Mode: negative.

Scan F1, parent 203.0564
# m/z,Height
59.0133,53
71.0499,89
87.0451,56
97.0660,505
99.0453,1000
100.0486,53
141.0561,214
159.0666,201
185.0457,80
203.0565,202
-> Ion formula C8H11O6-; adduct and structure open.
Peak assignments: 59.0133 = C2H3O2- loss of C6H8O4; 71.0499 = C4H7O- loss of C4H4O5; 87.0451 = C4H7O2- loss of C4H4O4; 97.0660 = C6H9O- loss of C2H2O5; 99.0453 = C5H7O2- loss of C3H4O4; 141.0561 = C7H9O3- loss of CH2O3; 159.0666 = C7H11O4- loss of CO2; 185.0457 = C8H9O5- loss of H2O; 203.0565 = precursor

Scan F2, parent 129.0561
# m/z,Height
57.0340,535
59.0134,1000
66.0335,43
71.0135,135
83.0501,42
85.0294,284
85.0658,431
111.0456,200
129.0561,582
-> C6H9O3-; most likely C6H10O3 as [M-H]-. No structure assigned.
Possible structures for C6H10O3 [M-H]- (probability): Mevalolactone, CC1(O)CCOC(=O)C1 (10%); 4-Acetylbutyric acid, CC(=O)CCCC(=O)O (5%); none of these (85%)
Peak assignments: 57.0340 = C3H5O- loss of C3H4O2; 59.0134 = C2H3O2- loss of C4H6O; 71.0135 = C3H3O2- loss of C3H6O; 83.0501 = C5H7O- loss of CH2O2; 85.0294 = C4H5O2- loss of C2H4O; 85.0658 = C5H9O- loss of CO2; 111.0456 = C6H7O2- loss of H2O; 129.0561 = precursor

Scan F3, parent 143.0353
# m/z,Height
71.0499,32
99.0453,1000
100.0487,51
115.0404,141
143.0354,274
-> Ion formula C6H7O4-; adduct and structure open.
Peak assignments: 99.0453 = C5H7O2- loss of CO2; 115.0404 = C5H7O3- loss of CO; 143.0354 = precursor

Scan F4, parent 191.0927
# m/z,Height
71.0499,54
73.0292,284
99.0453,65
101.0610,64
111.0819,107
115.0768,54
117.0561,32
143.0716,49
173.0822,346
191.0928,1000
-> C8H15O5-; most likely C8H16O5 as [M-H]-. No structure assigned.
Peak assignments: 71.0499 = C4H7O- loss of C4H8O4; 73.0292 = C3H5O2- loss of C5H10O3; 99.0453 = C5H7O2- loss of C3H8O3; 101.0610 = C5H9O2- loss of C3H6O3; 111.0819 = C7H11O- loss of CH4O4; 115.0768 = C6H11O2- loss of C2H4O3; 117.0561 = C5H9O3- loss of C3H6O2; 143.0716 = C7H11O3- loss of CH4O2; 173.0822 = C8H13O4- loss of H2O; 191.0928 = precursor

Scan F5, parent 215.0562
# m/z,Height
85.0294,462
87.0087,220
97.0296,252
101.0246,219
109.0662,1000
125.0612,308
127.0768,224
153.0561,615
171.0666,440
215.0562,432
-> C9H11O6-; most likely C9H12O6 as [M-H]-. No structure assigned.
Peak assignments: 85.0294 = C4H5O2- loss of C5H6O4; 87.0087 = C3H3O3- loss of C6H8O3; 97.0296 = C5H5O2- loss of C4H6O4; 101.0246 = C4H5O3- loss of C5H6O3; 109.0662 = C7H9O- loss of C2H2O5; 127.0768 = C7H11O2- loss of C2O4; 153.0561 = C8H9O3- loss of CH2O3; 171.0666 = C8H11O4- loss of CO2; 215.0562 = precursor

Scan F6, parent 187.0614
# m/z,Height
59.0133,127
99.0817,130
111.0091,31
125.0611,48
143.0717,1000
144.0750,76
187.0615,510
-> Ion formula C8H11O5-; adduct and structure open.
Peak assignments: 59.0133 = C2H3O2- loss of C6H8O3; 99.0817 = C6H11O- loss of C2O4; 143.0717 = C7H11O3- loss of CO2; 187.0615 = precursor

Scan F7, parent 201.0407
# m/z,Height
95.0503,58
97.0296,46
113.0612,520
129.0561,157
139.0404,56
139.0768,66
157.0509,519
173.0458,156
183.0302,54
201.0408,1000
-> C8H9O6-; most likely C8H10O6 as [M-H]-. No structure assigned.
Peak assignments: 95.0503 = C6H7O- loss of C2H2O5; 97.0296 = C5H5O2- loss of C3H4O4; 113.0612 = C6H9O2- loss of C2O4; 129.0561 = C6H9O3- loss of C2O3; 139.0404 = C7H7O3- loss of CH2O3; 157.0509 = C7H9O4- loss of CO2; 173.0458 = C7H9O5- loss of CO; 183.0302 = C8H7O5- loss of H2O; 201.0408 = precursor

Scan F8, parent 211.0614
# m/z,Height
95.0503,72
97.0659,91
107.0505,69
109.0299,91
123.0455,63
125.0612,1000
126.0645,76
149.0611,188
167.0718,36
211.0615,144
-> C10H11O5-; most likely C10H12O5 as [M-H]-. No structure assigned.
Possible structures for C10H12O5 [M-H]- (probability): Prohexadione, CCC(=O)C1C(=O)CC(C(=O)O)CC1=O (12%); CC1=C(C)C2OC(=O)C=C(O)C2(O)CO1 (in silico) (10%); none of these (78%)
Peak assignments: 95.0503 = C6H7O- loss of C4H4O4; 97.0659 = C6H9O- loss of C4H2O4; 107.0505 = C7H7O- loss of C3H4O4; 109.0299 = C6H5O2- loss of C4H6O3; 123.0455 = C7H7O2- loss of C3H4O3; 149.0611 = C9H9O2- loss of CH2O3; 211.0615 = precursor

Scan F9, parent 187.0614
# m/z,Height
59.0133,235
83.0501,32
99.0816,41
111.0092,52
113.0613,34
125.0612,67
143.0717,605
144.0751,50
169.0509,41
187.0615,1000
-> Ion formula C8H11O5-; adduct and structure open.
Peak assignments: 59.0133 = C2H3O2- loss of C6H8O3; 83.0501 = C5H7O- loss of C3H4O4; 99.0816 = C6H11O- loss of C2O4; 111.0092 = C5H3O3- loss of C3H8O2; 113.0613 = C6H9O2- loss of C2H2O3; 143.0717 = C7H11O3- loss of CO2; 169.0509 = C8H9O4- loss of H2O; 187.0615 = precursor

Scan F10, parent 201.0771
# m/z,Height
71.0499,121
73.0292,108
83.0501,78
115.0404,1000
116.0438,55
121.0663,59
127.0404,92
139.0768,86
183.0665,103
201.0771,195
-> Ion formula C9H13O5-; adduct and structure open.
Peak assignments: 71.0499 = C4H7O- loss of C5H6O4; 73.0292 = C3H5O2- loss of C6H8O3; 83.0501 = C5H7O- loss of C4H6O4; 115.0404 = C5H7O3- loss of C4H6O2; 121.0663 = C8H9O- loss of CH4O4; 127.0404 = C6H7O3- loss of C3H6O2; 139.0768 = C8H11O2- loss of CH2O3; 183.0665 = C9H11O4- loss of H2O; 201.0771 = precursor

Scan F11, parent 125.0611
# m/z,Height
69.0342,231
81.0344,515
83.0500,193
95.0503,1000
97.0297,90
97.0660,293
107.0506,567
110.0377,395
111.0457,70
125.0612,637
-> C7H9O2-; most likely C7H10O2 as [M-H]-. No structure assigned.
Possible structures for C7H10O2 [M-H]- (probability): 3,4-Dimethyl-1,2-cyclopentanedione, CC1CC(=O)C(=O)C1C (7%); 3-(hydroxymethyl)-2-methylcyclopent-2-en-1-one, CC1=C(CO)CCC1=O (6%); CCC1=C(O)C(=O)CC1 (4%); 2-(hydroxymethylidene)-5-methylcyclopentan-1-one, CC1CCC(=CO)C1=O (4%); 2-(Hydroxymethyl)-3-methylcyclopent-2-en-1-one, CC1=C(CO)C(=O)CC1 (4%); none of these (75%)
Peak assignments: 69.0342 = C4H5O- loss of C3H4O; 81.0344 = C5H5O- loss of C2H4O; 83.0500 = C5H7O- loss of C2H2O; 95.0503 = C6H7O- loss of CH2O; 97.0297 = C5H5O2- loss of C2H4; 97.0660 = C6H9O- loss of CO; 107.0506 = C7H7O- loss of H2O; 110.0377 = C6H6O2-•; 111.0457 = C6H7O2- loss of CH2

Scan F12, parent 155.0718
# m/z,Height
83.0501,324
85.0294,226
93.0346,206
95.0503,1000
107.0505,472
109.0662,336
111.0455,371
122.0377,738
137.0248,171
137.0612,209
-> Ion formula C8H11O3-; adduct and structure open.
Peak assignments: 83.0501 = C5H7O- loss of C3H4O2; 85.0294 = C4H5O2- loss of C4H6O; 93.0346 = C6H5O- loss of C2H6O2; 95.0503 = C6H7O- loss of C2H4O2; 107.0505 = C7H7O- loss of CH4O2; 109.0662 = C7H9O- loss of CH2O2; 111.0455 = C6H7O2- loss of C2H4O; 122.0377 = C7H6O2-•; 137.0612 = C8H9O2- loss of H2O

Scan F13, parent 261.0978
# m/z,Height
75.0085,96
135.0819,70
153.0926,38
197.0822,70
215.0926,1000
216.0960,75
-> Ion formula C11H17O7-; adduct and structure open.
Peak assignments: 75.0085 = C2H3O3- loss of C9H14O4; 135.0819 = C9H11O- loss of C2H6O6; 197.0822 = C10H13O4- loss of CH2O2 + H2O; 215.0926 = C10H15O5- loss of CH2O2

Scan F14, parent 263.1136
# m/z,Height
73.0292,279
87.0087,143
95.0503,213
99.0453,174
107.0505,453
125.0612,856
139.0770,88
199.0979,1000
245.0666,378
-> C11H19O7-; most likely C10H18O5 as [M+HCOO]-. No structure assigned.
Peak assignments: 73.0292 = C3H5O2- loss of C8H14O5; 87.0087 = C3H3O3- loss of C8H16O4; 95.0503 = C6H7O- loss of C5H12O6; 99.0453 = C5H7O2- loss of C6H12O5; 107.0505 = C7H7O- loss of C4H12O6; 139.0770 = C8H11O2- loss of C3H8O5; 199.0979 = C10H15O4- loss of CH2O2 + H2O

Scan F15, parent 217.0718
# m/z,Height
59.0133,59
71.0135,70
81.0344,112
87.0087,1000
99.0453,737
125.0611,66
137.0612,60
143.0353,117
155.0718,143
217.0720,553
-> Ion formula C9H13O6-; adduct and structure open.
Peak assignments: 59.0133 = C2H3O2- loss of C7H10O4; 71.0135 = C3H3O2- loss of C6H10O4; 81.0344 = C5H5O- loss of C4H8O5; 87.0087 = C3H3O3- loss of C6H10O3; 99.0453 = C5H7O2- loss of C4H6O4; 137.0612 = C8H9O2- loss of CH4O4; 143.0353 = C6H7O4- loss of C3H6O2; 155.0718 = C8H11O3- loss of CH2O3; 217.0720 = precursor

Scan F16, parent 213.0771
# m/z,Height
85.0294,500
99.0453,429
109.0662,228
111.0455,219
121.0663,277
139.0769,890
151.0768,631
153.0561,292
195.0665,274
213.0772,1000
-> Ion formula C10H13O5-; adduct and structure open.
Peak assignments: 85.0294 = C4H5O2- loss of C6H8O3; 99.0453 = C5H7O2- loss of C5H6O3; 109.0662 = C7H9O- loss of C3H4O4; 111.0455 = C6H7O2- loss of C4H6O3; 121.0663 = C8H9O- loss of C2H4O4; 139.0769 = C8H11O2- loss of C2H2O3; 151.0768 = C9H11O2- loss of CH2O3; 153.0561 = C8H9O3- loss of C2H4O2; 195.0665 = C10H11O4- loss of H2O; 213.0772 = precursor

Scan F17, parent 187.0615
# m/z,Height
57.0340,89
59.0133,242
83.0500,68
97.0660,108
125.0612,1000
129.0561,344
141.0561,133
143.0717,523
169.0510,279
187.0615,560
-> Ion formula C8H11O5-; adduct and structure open.
Peak assignments: 57.0340 = C3H5O- loss of C5H6O4; 59.0133 = C2H3O2- loss of C6H8O3; 83.0500 = C5H7O- loss of C3H4O4; 97.0660 = C6H9O- loss of C2H2O4; 129.0561 = C6H9O3- loss of C2H2O2; 141.0561 = C7H9O3- loss of CH2O2; 143.0717 = C7H11O3- loss of CO2; 169.0510 = C8H9O4- loss of H2O; 187.0615 = precursor

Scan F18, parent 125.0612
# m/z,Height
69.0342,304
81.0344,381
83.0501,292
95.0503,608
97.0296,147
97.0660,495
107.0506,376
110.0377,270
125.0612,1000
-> C7H9O2-; most likely C7H10O2 as [M-H]-. No structure assigned.
Possible structures for C7H10O2 [M-H]- (probability): 3,4-Dimethyl-1,2-cyclopentanedione, CC1CC(=O)C(=O)C1C (7%); 3-(hydroxymethyl)-2-methylcyclopent-2-en-1-one, CC1=C(CO)CCC1=O (6%); CCC1=C(O)C(=O)CC1 (4%); 2-(hydroxymethylidene)-5-methylcyclopentan-1-one, CC1CCC(=CO)C1=O (4%); 2-(Hydroxymethyl)-3-methylcyclopent-2-en-1-one, CC1=C(CO)C(=O)CC1 (4%); none of these (75%)
Peak assignments: 69.0342 = C4H5O- loss of C3H4O; 81.0344 = C5H5O- loss of C2H4O; 83.0501 = C5H7O- loss of C2H2O; 95.0503 = C6H7O- loss of CH2O; 97.0296 = C5H5O2- loss of C2H4; 97.0660 = C6H9O- loss of CO; 107.0506 = C7H7O- loss of H2O; 110.0377 = C6H6O2-•

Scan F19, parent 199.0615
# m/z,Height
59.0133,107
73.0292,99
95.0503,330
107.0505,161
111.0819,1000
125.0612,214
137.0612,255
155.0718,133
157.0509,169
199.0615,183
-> Ion formula C9H11O5-; adduct and structure open.
Peak assignments: 59.0133 = C2H3O2- loss of C7H8O3; 73.0292 = C3H5O2- loss of C6H6O3; 95.0503 = C6H7O- loss of C3H4O4; 107.0505 = C7H7O- loss of C2H4O4; 111.0819 = C7H11O- loss of C2O4; 137.0612 = C8H9O2- loss of CH2O3; 155.0718 = C8H11O3- loss of CO2; 157.0509 = C7H9O4- loss of C2H2O; 199.0615 = precursor

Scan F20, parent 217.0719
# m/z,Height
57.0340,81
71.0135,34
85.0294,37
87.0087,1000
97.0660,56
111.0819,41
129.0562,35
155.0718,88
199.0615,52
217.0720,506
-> Ion formula C9H13O6-; adduct and structure open.
Peak assignments: 57.0340 = C3H5O- loss of C6H8O5; 87.0087 = C3H3O3- loss of C6H10O3; 97.0660 = C6H9O- loss of C3H4O5; 111.0819 = C7H11O- loss of C2H2O5; 155.0718 = C8H11O3- loss of CH2O3; 199.0615 = C9H11O5- loss of H2O; 217.0720 = precursor

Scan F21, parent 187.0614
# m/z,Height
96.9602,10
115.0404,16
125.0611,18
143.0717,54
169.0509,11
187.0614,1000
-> Ion formula C8H11O5-; adduct and structure open.
Peak assignments: 115.0404 = C5H7O3- loss of C3H4O2; 143.0717 = C7H11O3- loss of CO2; 169.0509 = C8H9O4- loss of H2O; 187.0614 = precursor

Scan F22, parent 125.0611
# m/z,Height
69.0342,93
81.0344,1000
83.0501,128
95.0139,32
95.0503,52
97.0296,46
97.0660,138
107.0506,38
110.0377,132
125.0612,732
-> C7H9O2-; most likely C7H10O2 as [M-H]-. No structure assigned.
Possible structures for C7H10O2 [M-H]- (probability): 3,4-Dimethyl-1,2-cyclopentanedione, CC1CC(=O)C(=O)C1C (7%); 3-(hydroxymethyl)-2-methylcyclopent-2-en-1-one, CC1=C(CO)CCC1=O (6%); CCC1=C(O)C(=O)CC1 (4%); 2-(hydroxymethylidene)-5-methylcyclopentan-1-one, CC1CCC(=CO)C1=O (4%); 2-(Hydroxymethyl)-3-methylcyclopent-2-en-1-one, CC1=C(CO)C(=O)CC1 (4%); none of these (75%)
Peak assignments: 69.0342 = C4H5O- loss of C3H4O; 81.0344 = C5H5O- loss of C2H4O; 83.0501 = C5H7O- loss of C2H2O; 95.0503 = C6H7O- loss of CH2O; 97.0296 = C5H5O2- loss of C2H4; 97.0660 = C6H9O- loss of CO; 110.0377 = C6H6O2-•

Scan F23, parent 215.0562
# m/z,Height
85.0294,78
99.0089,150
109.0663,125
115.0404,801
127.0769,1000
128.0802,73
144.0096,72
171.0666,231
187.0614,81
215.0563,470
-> C9H11O6-; most likely C9H12O6 as [M-H]-. No structure assigned.
Peak assignments: 85.0294 = C4H5O2- loss of C5H6O4; 99.0089 = C4H3O3- loss of C5H8O3; 109.0663 = C7H9O- loss of C2H2O5; 115.0404 = C5H7O3- loss of C4H4O3; 127.0769 = C7H11O2- loss of C2O4; 171.0666 = C8H11O4- loss of CO2; 187.0614 = C8H11O5- loss of CO; 215.0563 = precursor

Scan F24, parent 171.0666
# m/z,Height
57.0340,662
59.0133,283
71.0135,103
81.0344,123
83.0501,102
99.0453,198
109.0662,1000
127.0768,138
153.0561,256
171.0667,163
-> Ion formula C8H11O4-; adduct and structure open.
Peak assignments: 57.0340 = C3H5O- loss of C5H6O3; 59.0133 = C2H3O2- loss of C6H8O2; 71.0135 = C3H3O2- loss of C5H8O2; 81.0344 = C5H5O- loss of C3H6O3; 83.0501 = C5H7O- loss of C3H4O3; 99.0453 = C5H7O2- loss of C3H4O2; 109.0662 = C7H9O- loss of CH2O3; 127.0768 = C7H11O2- loss of CO2; 153.0561 = C8H9O3- loss of H2O; 171.0667 = precursor

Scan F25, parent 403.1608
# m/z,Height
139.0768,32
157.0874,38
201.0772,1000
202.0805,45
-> Ion formula C18H27O10-; adduct and structure open.
Peak assignments: 201.0772 = C9H13O5-

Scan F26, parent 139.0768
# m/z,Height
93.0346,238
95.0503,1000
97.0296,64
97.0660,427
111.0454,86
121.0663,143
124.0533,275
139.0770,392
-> C8H11O2-; most likely C8H12O2 as [M-H]-. No structure assigned.
Possible structures for C8H12O2 [M-H]- (probability): 2-hydroxy-3,4,4-trimethylcyclopent-2-enone, CC1=C(O)C(=O)CC1(C)C (6%); 4-hydroxy-2,3,4-trimethylcyclopent-2-en-1-one, CC1=C(C)C(C)(O)CC1=O (5%); 3-ethyl-2-hydroxy-4-methylcyclopent-2-en-1-one, CCC1=C(O)C(=O)CC1C (4%); none of these (85%)
Peak assignments: 93.0346 = C6H5O- loss of C2H6O; 95.0503 = C6H7O- loss of C2H4O; 97.0296 = C5H5O2- loss of C3H6; 97.0660 = C6H9O- loss of C2H2O; 111.0454 = C6H7O2- loss of C2H4; 121.0663 = C8H9O- loss of H2O; 124.0533 = C7H8O2-•; 139.0770 = precursor

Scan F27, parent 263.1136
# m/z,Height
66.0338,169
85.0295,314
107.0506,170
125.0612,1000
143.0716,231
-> Ion formula C11H19O7-; adduct and structure open.
Possible structures for C11H20O7 [M-H]- (probability): CC1C(O)CC(C)(C(=O)O)OC1C(O)C(O)CO (16%); none of these (84%)
Peak assignments: 85.0295 = C4H5O2- loss of C7H14O5; 107.0506 = C7H7O- loss of C4H12O6; 143.0716 = C7H11O3- loss of C4H8O4

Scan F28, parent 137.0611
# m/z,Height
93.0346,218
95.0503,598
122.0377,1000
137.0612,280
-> C8H9O2-; most likely C8H10O2 as [M-H]-. No structure assigned.
Possible structures for C8H10O2 [M-H]- (probability): 4-Ethylcatechol, CCc1ccc(O)c(O)c1 (26%); 3-ethylcatechol, CCc1cccc(O)c1O (8%); none of these (66%)
Peak assignments: 93.0346 = C6H5O- loss of C2H4O; 95.0503 = C6H7O- loss of C2H2O; 122.0377 = C7H6O2-•; 137.0612 = precursor

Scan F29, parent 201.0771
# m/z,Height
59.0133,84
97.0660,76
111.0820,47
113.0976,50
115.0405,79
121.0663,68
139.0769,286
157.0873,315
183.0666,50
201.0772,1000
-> Ion formula C9H13O5-; adduct and structure open.
Peak assignments: 59.0133 = C2H3O2- loss of C7H10O3; 97.0660 = C6H9O- loss of C3H4O4; 111.0820 = C7H11O- loss of C2H2O4; 113.0976 = C7H13O- loss of C2O4; 115.0405 = C5H7O3- loss of C4H6O2; 121.0663 = C8H9O- loss of CH4O4; 139.0769 = C8H11O2- loss of CH2O3; 157.0873 = C8H13O3- loss of CO2; 183.0666 = C9H11O4- loss of H2O; 201.0772 = precursor

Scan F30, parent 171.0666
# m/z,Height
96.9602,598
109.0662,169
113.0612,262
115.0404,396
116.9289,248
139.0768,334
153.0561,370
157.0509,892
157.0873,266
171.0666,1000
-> Ion formula C8H11O4-; adduct and structure open.
Peak assignments: 109.0662 = C7H9O- loss of CH2O3; 113.0612 = C6H9O2- loss of C2H2O2; 115.0404 = C5H7O3- loss of C3H4O; 153.0561 = C8H9O3- loss of H2O; 157.0509 = C7H9O4- loss of CH2; 171.0666 = precursor

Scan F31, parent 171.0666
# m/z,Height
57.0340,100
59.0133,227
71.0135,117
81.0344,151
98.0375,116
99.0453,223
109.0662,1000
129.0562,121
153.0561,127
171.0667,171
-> Ion formula C8H11O4-; adduct and structure open.
Peak assignments: 57.0340 = C3H5O- loss of C5H6O3; 59.0133 = C2H3O2- loss of C6H8O2; 71.0135 = C3H3O2- loss of C5H8O2; 81.0344 = C5H5O- loss of C3H6O3; 99.0453 = C5H7O2- loss of C3H4O2; 109.0662 = C7H9O- loss of CH2O3; 129.0562 = C6H9O3- loss of C2H2O; 153.0561 = C8H9O3- loss of H2O; 171.0667 = precursor

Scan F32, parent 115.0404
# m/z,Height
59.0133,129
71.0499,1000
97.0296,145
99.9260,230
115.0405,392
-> C5H7O3-; most likely C5H8O3 as [M-H]-. No structure assigned.
Possible structures for C5H8O3 [M-H]- (probability): 5-oxopentanoate, O=CCCCC(=O)O (25%); Levulinic acid, CC(=O)CCC(=O)O (10%); 2-Methylacetoacetic acid, CC(=O)C(C)C(=O)O (4%); 5-hydroxypent-4-enoic acid, O=C(O)CCC=CO (in silico) (3%); none of these (58%)
Peak assignments: 59.0133 = C2H3O2- loss of C3H4O; 71.0499 = C4H7O- loss of CO2; 97.0296 = C5H5O2- loss of H2O; 115.0405 = precursor

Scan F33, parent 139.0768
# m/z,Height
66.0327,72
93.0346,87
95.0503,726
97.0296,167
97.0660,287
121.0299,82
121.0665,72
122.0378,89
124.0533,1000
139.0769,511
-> C8H11O2-; most likely C8H12O2 as [M-H]-. No structure assigned.
Possible structures for C8H12O2 [M-H]- (probability): 2-hydroxy-3,4,4-trimethylcyclopent-2-enone, CC1=C(O)C(=O)CC1(C)C (6%); 4-hydroxy-2,3,4-trimethylcyclopent-2-en-1-one, CC1=C(C)C(C)(O)CC1=O (5%); 3-ethyl-2-hydroxy-4-methylcyclopent-2-en-1-one, CCC1=C(O)C(=O)CC1C (4%); none of these (85%)
Peak assignments: 93.0346 = C6H5O- loss of C2H6O; 95.0503 = C6H7O- loss of C2H4O; 97.0296 = C5H5O2- loss of C3H6; 97.0660 = C6H9O- loss of C2H2O; 121.0665 = C8H9O- loss of H2O; 124.0533 = C7H8O2-•; 139.0769 = precursor

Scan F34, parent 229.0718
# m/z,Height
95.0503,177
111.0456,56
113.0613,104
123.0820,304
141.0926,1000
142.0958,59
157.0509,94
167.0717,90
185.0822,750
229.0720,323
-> Ion formula C10H13O6-; adduct and structure open.
Peak assignments: 95.0503 = C6H7O- loss of C4H6O5; 111.0456 = C6H7O2- loss of C4H6O4; 113.0613 = C6H9O2- loss of C4H4O4; 123.0820 = C8H11O- loss of C2H2O5; 141.0926 = C8H13O2- loss of C2O4; 157.0509 = C7H9O4- loss of C3H4O2; 167.0717 = C9H11O3- loss of CH2O3; 185.0822 = C9H13O4- loss of CO2; 229.0720 = precursor

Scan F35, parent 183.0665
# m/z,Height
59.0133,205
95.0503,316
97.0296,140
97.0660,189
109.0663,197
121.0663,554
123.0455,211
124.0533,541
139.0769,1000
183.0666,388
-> Ion formula C9H11O4-; adduct and structure open.
Peak assignments: 59.0133 = C2H3O2- loss of C7H8O2; 95.0503 = C6H7O- loss of C3H4O3; 97.0296 = C5H5O2- loss of C4H6O2; 97.0660 = C6H9O- loss of C3H2O3; 109.0663 = C7H9O- loss of C2H2O3; 121.0663 = C8H9O- loss of CH2O3; 123.0455 = C7H7O2- loss of C2H4O2; 124.0533 = C7H8O2-•; 139.0769 = C8H11O2- loss of CO2; 183.0666 = precursor

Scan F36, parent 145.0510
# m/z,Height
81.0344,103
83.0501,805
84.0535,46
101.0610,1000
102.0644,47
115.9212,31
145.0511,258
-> Ion formula C6H9O4-; adduct and structure open. Class: Fatty Acyls.
Peak assignments: 81.0344 = C5H5O- loss of CH2O2 + H2O; 83.0501 = C5H7O- loss of CH2O3; 101.0610 = C5H9O2- loss of CO2; 145.0511 = precursor

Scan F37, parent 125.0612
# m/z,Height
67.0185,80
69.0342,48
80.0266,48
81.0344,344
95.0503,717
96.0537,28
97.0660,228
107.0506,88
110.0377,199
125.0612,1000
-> C7H9O2-; most likely C7H10O2 as [M-H]-. No structure assigned.
Possible structures for C7H10O2 [M-H]- (probability): 3,4-Dimethyl-1,2-cyclopentanedione, CC1CC(=O)C(=O)C1C (7%); 3-(hydroxymethyl)-2-methylcyclopent-2-en-1-one, CC1=C(CO)CCC1=O (6%); CCC1=C(O)C(=O)CC1 (4%); 2-(hydroxymethylidene)-5-methylcyclopentan-1-one, CC1CCC(=CO)C1=O (4%); 2-(Hydroxymethyl)-3-methylcyclopent-2-en-1-one, CC1=C(CO)C(=O)CC1 (4%); none of these (75%)
Peak assignments: 67.0185 = C4H3O- loss of C3H6O; 69.0342 = C4H5O- loss of C3H4O; 81.0344 = C5H5O- loss of C2H4O; 95.0503 = C6H7O- loss of CH2O; 97.0660 = C6H9O- loss of CO; 107.0506 = C7H7O- loss of H2O; 110.0377 = C6H6O2-•

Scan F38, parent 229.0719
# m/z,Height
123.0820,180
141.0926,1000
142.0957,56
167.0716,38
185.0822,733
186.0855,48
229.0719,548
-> Ion formula C10H13O6-; adduct and structure open.
Peak assignments: 123.0820 = C8H11O- loss of C2H2O5; 141.0926 = C8H13O2- loss of C2O4; 185.0822 = C9H13O4- loss of CO2; 229.0719 = precursor
